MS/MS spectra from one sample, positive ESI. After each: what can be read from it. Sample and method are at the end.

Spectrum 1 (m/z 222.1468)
58.065 9 C3H8N+
81.070 11 C6H9+
85.028 7 C4H5O2+
93.070 6 C7H9+
97.969 28
98.984 7
108.081 6 C7H10N+
110.097 11 C7H12N+
119.086 6 C9H11+
120.081 8 C8H10N+
122.097 13 C8H12N+
124.075 7 C7H10NO+
137.096 5 C9H13O+
138.092 39 C8H12NO+
140.107 7 C8H14NO+
141.958 6
145.101 6 C11H13+
146.097 6 C10H12N+
150.091 10 C9H12NO+
153.080 6
161.119 11 C11H15N+•
162.128 18 C11H16N+
164.107 8 C10H14NO+
165.092 10 C10H13O2+
168.103 90 C9H14NO2+
169.105 9
204.139 16 C13H18NO+
222.149 100 C13H20NO2+ precursor
Identity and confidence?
Composition C13H20NO2+; not identified further. Retention time: 599 s.

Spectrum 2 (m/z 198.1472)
56.049 4 C3H6N+
63.003 5
72.987 11
81.070 11 C6H9+
88.076 5 C4H10NO+
95.073 5
106.992 7
107.086 5 C8H11+
109.065 5 C7H9O+
109.101 4 C8H13+
110.060 5 C6H8NO+
110.097 17 C7H12N+
116.976 25
121.103 6
122.096 4 C8H12N+
124.114 4
125.097 5 C8H13O+
136.112 6 C9H14N+
137.096 5 C9H13O+
138.092 100 C8H12NO+
138.128 5 C9H16N+
139.095 21
148.112 6 C10H14N+
150.127 4 C10H16N+
151.099 4
152.108 5
166.123 19 C10H16NO+
198.150 4 C11H20NO2+ precursor
Identity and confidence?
Likely formula C11H19NO2 ([M+H]+, ion C11H20NO2+). Retention time: 599 s.

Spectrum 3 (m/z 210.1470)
57.070 7 C4H9+
58.064 8 C3H8N+
59.049 100 C3H7O+
60.051 7
82.065 8 C5H8N+
88.952 7
94.065 15 C6H8N+
96.081 11 C6H10N+
99.081 11 C6H11O+
105.070 9 C8H9+
107.086 17 C8H11+
108.081 10 C7H10N+
109.089 11
110.097 45 C7H12N+
112.111 6 C7H14N+
124.112 97 C8H14N+
125.115 15
134.097 13 C9H12N+
136.077 12
137.084 11 C8H11NO+•
138.091 17 C8H12NO+
152.107 100 C9H14NO+
153.109 19
154.085 8
154.122 17
164.144 7 C11H18N+
192.139 9 C12H18NO+
210.149 11 C12H20NO2+ precursor
Which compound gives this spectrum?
Composition C12H20NO2+; not identified further. Retention time: 599 s.

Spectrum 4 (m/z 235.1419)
55.054 3 C4H7+
57.070 7 C4H9+
58.064 3 C3H8N+
72.081 6 C4H10N+
110.098 3
111.044 7 C6H7O2+
125.059 3 C7H9O2+
145.089 5 C10H11N+•
146.098 3
147.090 3
148.112 5 C10H14N+
149.096 2 C10H13O+
150.091 3 C9H12NO+
150.128 4 C10H16N+
151.099 4 C9H13NO+•
153.056 6
163.037 3
163.112 3 C11H15O+
172.113 2 C12H14N+
173.119 3 C12H15N+•
178.125 3
181.049 6
190.123 5 C12H16NO+
192.089 4 C10H12N2O2+•
197.130 4
209.120 3
218.118 30 C13H16NO2+
235.145 100 C13H19N2O2+ precursor
Best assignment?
Best ion formula, uncertain: C13H19N2O2+. Retention time: 622 s.

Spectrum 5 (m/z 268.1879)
59.049 14 C3H7O+
95.073 5
108.082 2
110.096 11 C7H12N+
122.061 3
124.111 4
134.096 6 C9H12N+
135.102 4 C6H15O3+
149.121 8
150.128 100 C10H16N+
151.130 8
152.107 28 C9H14NO+
153.111 6
155.090 3
159.104 5
174.128 12 C12H16N+
175.131 6
177.115 13
178.117 3
182.115 2
192.138 71 C12H18NO+
193.142 10
195.126 3
196.130 3
210.149 12 C12H20NO2+
211.152 5
250.180 9 C15H24NO2+
252.173 3
What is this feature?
Likely formula C15H25NO3 ([M+H]+, ion C15H26NO3+). Retention time: 625 s.

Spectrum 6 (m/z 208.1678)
58.065 2
59.049 20 C3H7O+
84.044 5 C4H6NO+
84.960 26
109.087 2
109.101 10 C8H13+
110.096 9 C7H12N+
122.097 6 C8H12N+
124.112 10 C8H14N+
133.101 5 C10H13+
134.097 3
135.104 13 C9H13N+•
138.091 2
150.128 100 C10H16N+
151.131 10
152.107 18 C9H14NO+
153.112 2
164.143 2
192.139 2
208.171 2 C13H22NO+ precursor
What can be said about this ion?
Composition C13H22NO+; not identified further. Retention time: 625 s.

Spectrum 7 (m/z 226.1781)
70.064 4
84.044 4 C4H6NO+
84.960 3
109.101 3
133.102 2
135.104 7
150.128 100 C10H16N+
151.131 13
208.170 12 C13H22NO+
Identity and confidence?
Likely formula C13H23NO2 ([M+H]+, ion C13H24NO2+). Retention time: 627 s.

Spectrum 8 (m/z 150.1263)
55.053 6 C4H7+
67.054 6 C5H7+
79.054 6 C6H7+
81.070 6 C6H9+
82.066 3
87.004 3
93.070 4 C7H9+
94.065 8 C6H8N+
105.070 8 C8H9+
106.064 3
107.049 4
107.082 4
108.082 7
109.088 7
109.101 11 C8H13+
110.096 6 C7H12N+
114.970 3
120.081 10 C8H10N+
121.086 3
122.096 21 C8H12N+
123.100 4
124.112 17 C8H14N+
133.102 19 C10H13+
134.097 8 C9H12N+
135.104 100 C9H13N+•
136.106 12
137.083 8
150.129 34 C10H16N+ precursor
What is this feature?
Composition C10H16N+; not identified further. May be an in-source fragment. Possibly an in-source product of scan 5. Retention time: 628 s.

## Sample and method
Species: Streptomyces sp.
Strain: CBMAI 2043
Material: mycelium
Data set: Endophytic Streptomyces sp. CBMAI 2043
